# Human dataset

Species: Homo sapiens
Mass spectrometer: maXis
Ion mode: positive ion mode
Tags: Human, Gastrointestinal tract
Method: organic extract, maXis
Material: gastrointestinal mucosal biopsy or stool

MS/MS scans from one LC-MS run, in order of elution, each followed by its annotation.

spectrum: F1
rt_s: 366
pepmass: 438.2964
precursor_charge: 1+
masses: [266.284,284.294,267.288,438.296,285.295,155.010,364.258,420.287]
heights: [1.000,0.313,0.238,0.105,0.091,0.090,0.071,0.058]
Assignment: Level 3: C21H44NO6P | [M+H]+ | LPE O-16:1 or isomer. The chain is known only by its carbons and double bonds. (ether lysophosphatidylethanolamine).
Assigned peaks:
155.010: C3H8O5P+
266.284: C18H36N+
284.294: C18H38NO+
364.258: C18H39NO4P+ (loss of C3H6O2)
420.287: C21H43NO5P+ (loss of H2O)
438.296: C21H45NO6P+ precursor

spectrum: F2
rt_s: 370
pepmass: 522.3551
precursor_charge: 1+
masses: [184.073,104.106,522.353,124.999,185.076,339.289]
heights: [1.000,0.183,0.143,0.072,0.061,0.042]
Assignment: Level 3: LPC 18:1 | C26H52NO7P | [M+H]+.
Assigned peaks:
104.106: C5H14NO+
124.999: C2H6O4P+
339.289: C21H39O3+
522.353: C26H53NO7P+ precursor

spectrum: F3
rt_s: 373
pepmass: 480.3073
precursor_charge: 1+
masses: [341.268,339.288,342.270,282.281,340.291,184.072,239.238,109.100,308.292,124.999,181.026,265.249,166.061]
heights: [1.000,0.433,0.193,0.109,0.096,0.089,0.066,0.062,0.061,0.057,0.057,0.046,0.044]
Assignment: Ion formula C23H47NO7P+; adduct and structure open. Class: Glycerophospholipids. Confidence 0.99.
Assigned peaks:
109.100: C8H13+
124.999: C2H6O4P+
166.061: C5H13NO3P+
181.026: C5H10O5P+
239.238: C16H31O+
308.292: C20H38NO+
339.288: C21H39O3+
341.268: C20H37O4+
